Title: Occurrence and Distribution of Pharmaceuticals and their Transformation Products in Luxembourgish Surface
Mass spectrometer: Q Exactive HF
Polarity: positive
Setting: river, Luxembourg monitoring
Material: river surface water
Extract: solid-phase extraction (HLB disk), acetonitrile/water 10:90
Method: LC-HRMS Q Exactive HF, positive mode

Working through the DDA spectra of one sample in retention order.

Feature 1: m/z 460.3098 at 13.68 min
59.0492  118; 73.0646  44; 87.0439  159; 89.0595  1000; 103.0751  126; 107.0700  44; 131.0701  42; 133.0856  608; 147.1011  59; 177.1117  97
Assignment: Likely formula C20H42O10 ([M+NH4]+, ion C20H46NO10+). Likely class: Organooxygen compounds.
Structure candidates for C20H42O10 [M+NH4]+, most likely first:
  0.09 CC(O)COC(C)COCCOCCOCCOCCOCCOCCOCCO (in silico)
  0.06 CC(CO)OCC(C)OCCOCCOCCOCCOCCOCCOCCO (in silico)
  0.85 none of these

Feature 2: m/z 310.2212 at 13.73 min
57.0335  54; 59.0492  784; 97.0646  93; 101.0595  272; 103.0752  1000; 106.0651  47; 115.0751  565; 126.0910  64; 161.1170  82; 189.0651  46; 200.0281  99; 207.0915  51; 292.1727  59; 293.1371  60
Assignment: Likely formula C14H28O6 ([M+NH4]+, ion C14H32NO6+). Likely class: Organooxygen compounds.

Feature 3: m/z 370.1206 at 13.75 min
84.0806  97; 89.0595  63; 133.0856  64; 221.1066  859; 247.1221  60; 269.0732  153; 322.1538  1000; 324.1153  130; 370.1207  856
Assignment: Likely formula C19H19N3O3S ([M+H]+, ion C19H20N3O3S+). Likely class: Benzothiazepines.
Structure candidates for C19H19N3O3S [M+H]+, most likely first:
  0.22 O=C(O)CN1CCN(C2=Nc3ccccc3S(=O)c3ccccc32)CC1 (in silico)
  0.78 none of these

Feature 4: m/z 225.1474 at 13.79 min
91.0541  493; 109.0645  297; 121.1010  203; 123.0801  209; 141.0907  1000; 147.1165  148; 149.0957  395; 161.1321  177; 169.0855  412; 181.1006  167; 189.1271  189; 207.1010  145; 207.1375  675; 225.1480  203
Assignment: No confident match or formula.

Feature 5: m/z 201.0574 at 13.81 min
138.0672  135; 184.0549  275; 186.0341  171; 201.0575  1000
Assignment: Likely formula C9H12O3S ([M+H]+, ion C9H13O3S+).

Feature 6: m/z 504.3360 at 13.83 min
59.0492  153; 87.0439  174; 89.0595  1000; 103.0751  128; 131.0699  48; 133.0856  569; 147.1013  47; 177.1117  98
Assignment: Likely formula C22H46O11 ([M+NH4]+, ion C22H50NO11+). Likely class: Organooxygen compounds.
Structure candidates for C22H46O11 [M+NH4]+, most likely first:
  0.08 CC(O)COC(C)COCCOCCOCCOCCOCCOCCOCCOCCO (in silico)
  0.08 COCCOCCOCCOCCOCCOCCOCCOCCOCCOCCOC
  0.03 COCCOCCOCCOCCOCCOCCOCCOCCOCCOCCCO
  0.81 none of these

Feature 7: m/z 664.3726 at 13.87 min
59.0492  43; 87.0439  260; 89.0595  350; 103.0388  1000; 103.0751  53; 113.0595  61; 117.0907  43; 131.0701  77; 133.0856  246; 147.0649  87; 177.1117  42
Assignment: Likely formula C28H54O16 ([M+NH4]+, ion C28H58NO16+).
Structure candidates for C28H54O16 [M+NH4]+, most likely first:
  0.23 COC(=O)CCOCCOCCOCCOCCOCCOCCOCCOCCOCCOCCOCCOCC(=O)O
  0.11 CC(=O)OCCOCCOCCOCCOCCOCCOCCOCCOCCOCCOCCOCCOCC(=O)O
  0.09 COC(=O)COCCOCCOCCOCCOCCOCCOCCOCCOCCOCCOCCOCC(=O)OC
  0.03 COC(=O)CCOCCOCCOCCOCCOCCOCCOCCOCCOCCOCCOCCOC(=O)OC (in silico)
  0.54 none of these

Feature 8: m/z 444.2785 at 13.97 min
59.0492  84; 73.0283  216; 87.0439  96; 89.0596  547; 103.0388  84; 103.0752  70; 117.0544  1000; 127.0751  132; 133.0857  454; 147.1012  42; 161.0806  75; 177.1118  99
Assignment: Likely formula C19H38O10 ([M+NH4]+, ion C19H42NO10+). Likely class: Carboxylic acids and derivatives.
Structure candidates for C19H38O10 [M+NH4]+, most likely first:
  0.30 CCOC(=O)CCOCCOCCOCCOCCOCCOCCOCCO
  0.22 CCOCCOCCOCCOCCOCCOCCOCCOCC(=O)OC
  0.48 none of these

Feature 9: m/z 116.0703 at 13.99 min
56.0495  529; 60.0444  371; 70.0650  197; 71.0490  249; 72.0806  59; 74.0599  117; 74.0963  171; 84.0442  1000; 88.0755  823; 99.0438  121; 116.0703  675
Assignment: No confident match or formula.

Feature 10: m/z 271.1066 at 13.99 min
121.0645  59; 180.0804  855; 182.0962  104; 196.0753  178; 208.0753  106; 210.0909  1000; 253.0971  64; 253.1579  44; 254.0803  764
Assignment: Likely formula C15H14N2O3 ([M+H]+, ion C15H15N2O3+).
Structure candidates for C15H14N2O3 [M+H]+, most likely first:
  0.36 10,11-Dihydro-10,11-dihydroxycarbamazepine, NC(=O)N1c2ccccc2C(O)C(O)c2ccccc21
  0.64 none of these

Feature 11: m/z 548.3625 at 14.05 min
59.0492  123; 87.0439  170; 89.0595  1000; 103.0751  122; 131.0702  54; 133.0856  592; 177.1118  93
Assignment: Likely formula C24H50O12 ([M+NH4]+, ion C24H54NO12+). Likely class: Organooxygen compounds.
Structure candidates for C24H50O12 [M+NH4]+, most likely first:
  0.13 CCOCCOCCOCCOCCOCCOCCOCCOCCOCCOCCOCCO (in silico)
  0.87 none of these

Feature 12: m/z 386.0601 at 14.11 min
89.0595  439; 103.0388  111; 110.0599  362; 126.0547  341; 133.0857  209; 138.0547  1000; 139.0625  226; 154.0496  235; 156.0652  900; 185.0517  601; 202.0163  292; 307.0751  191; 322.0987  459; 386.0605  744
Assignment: Likely formula C15H13F2N3O5S ([M+H]+, ion C15H14F2N3O5S+).
Structure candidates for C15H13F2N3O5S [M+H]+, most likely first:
  0.18 COc1c(CS(=O)(=O)c2nc3ccc(OC(F)F)cc3[nH]2)[nH]ccc1=O (in silico)
  0.82 none of these

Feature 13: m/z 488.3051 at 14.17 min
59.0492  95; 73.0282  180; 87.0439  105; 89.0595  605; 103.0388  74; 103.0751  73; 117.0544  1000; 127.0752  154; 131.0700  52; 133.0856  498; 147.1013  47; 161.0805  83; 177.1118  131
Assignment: Likely formula C21H42O11 ([M+NH4]+, ion C21H46NO11+).
Structure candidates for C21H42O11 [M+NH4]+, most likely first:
  0.40 CCOCCOCCOCCOCCOCCOCCOCCOCCOCC(=O)OC
  0.25 CCOC(=O)CCOCCOCCOCCOCCOCCOCCOCCOCCO
  0.35 none of these

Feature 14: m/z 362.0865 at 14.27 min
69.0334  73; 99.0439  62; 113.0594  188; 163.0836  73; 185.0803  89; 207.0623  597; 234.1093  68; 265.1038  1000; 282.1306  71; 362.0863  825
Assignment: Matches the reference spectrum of topiramate. Formula C12H21NO8S, ion [M+Na]+, structure CC1(C)OC2COC3(COS(N)(=O)=O)OC(C)(C)OC3C2O1. Regioisomers cannot be ruled out by MS2.

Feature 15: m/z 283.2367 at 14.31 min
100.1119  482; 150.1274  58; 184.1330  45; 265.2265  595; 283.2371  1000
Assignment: Composition C16H31N2O2+; not identified further.

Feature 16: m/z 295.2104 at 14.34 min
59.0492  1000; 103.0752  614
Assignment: Likely formula C14H30O6 ([M+H]+, ion C14H31O6+). Likely class: Organooxygen compounds.
Structure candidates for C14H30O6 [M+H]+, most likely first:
  0.13 CC(O)COC(C)COC(C)COC(C)COCCO (in silico)
  0.87 none of these

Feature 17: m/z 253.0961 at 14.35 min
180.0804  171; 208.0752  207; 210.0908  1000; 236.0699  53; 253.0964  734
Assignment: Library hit: 2-Hydroxycarbamazepine; C15H12N2O2; [M+H]+; NC(=O)N1c2ccccc2C=Cc2cc(O)ccc21. Could also be 3-Hydroxycarbamazepine (NC(=O)N1c2ccccc2C=Cc2ccc(O)cc21).

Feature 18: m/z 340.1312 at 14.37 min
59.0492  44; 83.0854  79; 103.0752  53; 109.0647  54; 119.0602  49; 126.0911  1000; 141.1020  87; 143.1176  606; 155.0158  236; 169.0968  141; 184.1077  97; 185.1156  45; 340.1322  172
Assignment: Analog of Gliclazide (Cc1ccc(S(=O)(=O)NC(=O)NN2CC3CCCC3C2)cc1); mass difference +15.9949, +O. (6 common, 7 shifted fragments) Formula C15H21N3O4S, [M+H]+. Treat the relationship as a lead only.

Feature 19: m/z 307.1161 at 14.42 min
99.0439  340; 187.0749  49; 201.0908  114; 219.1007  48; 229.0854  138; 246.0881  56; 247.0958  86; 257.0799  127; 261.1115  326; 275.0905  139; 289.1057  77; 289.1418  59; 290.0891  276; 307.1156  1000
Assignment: Composition C16H19O6+; not identified further.

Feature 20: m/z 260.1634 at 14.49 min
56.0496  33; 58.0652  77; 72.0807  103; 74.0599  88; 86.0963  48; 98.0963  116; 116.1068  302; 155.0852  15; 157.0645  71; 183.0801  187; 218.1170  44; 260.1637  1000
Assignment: Likely formula C16H21NO2 ([M+H]+, ion C16H22NO2+). Likely class: Naphthalenes.

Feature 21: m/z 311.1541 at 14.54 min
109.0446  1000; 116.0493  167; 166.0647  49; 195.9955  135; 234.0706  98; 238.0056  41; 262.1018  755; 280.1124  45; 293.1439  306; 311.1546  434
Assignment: Tentative: N-desmethyl-citalopram (C19H19FN2O, [M+H]+), c1cc(C2(CCCNC)OCc3cc(C#N)ccc32)ccc1F, or a close isomer.

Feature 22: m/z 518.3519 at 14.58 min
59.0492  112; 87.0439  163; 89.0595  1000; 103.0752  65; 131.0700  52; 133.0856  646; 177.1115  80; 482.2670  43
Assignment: Likely formula C23H48O11 ([M+NH4]+, ion C23H52NO11+). Likely class: Organooxygen compounds.

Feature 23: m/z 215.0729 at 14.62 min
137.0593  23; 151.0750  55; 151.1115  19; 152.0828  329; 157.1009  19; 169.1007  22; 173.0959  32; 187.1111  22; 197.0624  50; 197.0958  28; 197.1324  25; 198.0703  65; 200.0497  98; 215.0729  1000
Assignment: Likely formula C10H14O3S ([M+H]+, ion C10H15O3S+).
Structure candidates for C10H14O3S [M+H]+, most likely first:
  0.17 Tolmesoxide, COc1cc(C)c([S+](C)[O-])cc1OC
  0.83 none of these

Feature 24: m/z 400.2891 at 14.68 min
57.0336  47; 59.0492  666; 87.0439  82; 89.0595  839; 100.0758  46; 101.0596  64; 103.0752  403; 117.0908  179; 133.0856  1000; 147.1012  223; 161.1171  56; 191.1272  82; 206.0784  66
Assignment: Likely formula C18H38O8 ([M+NH4]+, ion C18H42NO8+). Likely class: Organooxygen compounds.

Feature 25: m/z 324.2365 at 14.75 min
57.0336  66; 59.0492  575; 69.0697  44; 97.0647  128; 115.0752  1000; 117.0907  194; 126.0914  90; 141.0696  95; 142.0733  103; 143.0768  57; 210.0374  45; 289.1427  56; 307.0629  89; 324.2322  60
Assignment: Likely formula C15H30O6 ([M+NH4]+, ion C15H34NO6+).

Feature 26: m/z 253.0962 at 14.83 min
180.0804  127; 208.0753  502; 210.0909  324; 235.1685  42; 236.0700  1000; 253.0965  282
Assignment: Likely formula C15H12N2O2 ([M+H]+, ion C15H13N2O2+). Likely class: Benzazepines.

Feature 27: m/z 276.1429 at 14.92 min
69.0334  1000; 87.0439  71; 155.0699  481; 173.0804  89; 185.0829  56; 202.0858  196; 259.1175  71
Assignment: Likely formula C12H18O6 ([M+NH4]+, ion C12H22NO6+).
Structure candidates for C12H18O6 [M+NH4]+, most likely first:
  0.10 3,8,12-trimethyl-1,5,9-trioxacyclododecane-2,6,10-trione, CC1CC(=O)OCC(C)C(=O)OC(C)CC(=O)O1
  0.08 C=C(C)C(=O)OCC(O)C(O)COC(=O)C(=C)C
  0.08 4,8,12-trimethyl-1,5,9-trioxacyclododecane-2,6,10-trione, CC1CC(=O)OC(C)CC(=O)OC(C)CC(=O)O1
  0.07 CC=CC(=O)OCC(O)C(O)COC(=O)C=CC
  0.05 3-[3-[(Z)-but-2-enoyl]oxybutanoyloxy]butanoic acid, CC=CC(=O)OC(C)CC(=O)OC(C)CC(=O)O
  0.62 none of these

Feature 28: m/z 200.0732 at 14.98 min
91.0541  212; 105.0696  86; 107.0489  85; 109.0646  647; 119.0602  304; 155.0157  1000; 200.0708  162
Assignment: Composition C9H14NO2S+; not identified further. Likely class: Benzene and substituted derivatives.

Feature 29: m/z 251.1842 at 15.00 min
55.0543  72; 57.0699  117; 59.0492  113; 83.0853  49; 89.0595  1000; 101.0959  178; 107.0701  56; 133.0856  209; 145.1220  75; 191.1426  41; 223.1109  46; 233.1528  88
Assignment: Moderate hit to Tetraethyleneglycol monobutyl ether, CCCCOCCOCCOCCOCCO; C12H26O5 as [M+H]+. The formula is firmer than the structure.

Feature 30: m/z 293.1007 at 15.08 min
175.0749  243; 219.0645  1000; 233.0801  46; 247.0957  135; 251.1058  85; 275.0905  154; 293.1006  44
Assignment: Composition C15H17O6+; not identified further.

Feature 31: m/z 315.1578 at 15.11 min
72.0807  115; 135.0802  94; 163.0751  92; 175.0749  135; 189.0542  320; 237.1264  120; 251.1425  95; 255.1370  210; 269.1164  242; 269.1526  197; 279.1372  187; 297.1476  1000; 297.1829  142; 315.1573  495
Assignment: Composition C19H23O4+; not identified further.

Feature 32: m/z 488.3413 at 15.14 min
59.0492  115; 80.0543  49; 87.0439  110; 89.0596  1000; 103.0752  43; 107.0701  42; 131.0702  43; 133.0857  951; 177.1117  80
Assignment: Likely formula C22H46O10 ([M+NH4]+, ion C22H50NO10+). Likely class: Organooxygen compounds.
Structure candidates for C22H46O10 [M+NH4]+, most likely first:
  0.28 CCCOCCOCCOCCOCCOCCOCCOCCOCCOCCOC
  0.11 COCCOCCOCCOCCOCCOCCOCCOCCOCCOC(C)C
  0.61 none of these

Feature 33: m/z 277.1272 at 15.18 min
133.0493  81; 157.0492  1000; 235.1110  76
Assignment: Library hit: Triethyl citrate; C12H20O7; [M+H]+; CCOC(=O)CC(O)(CC(=O)OCC)C(=O)OCC. Class: Carboxylic acids and derivatives.
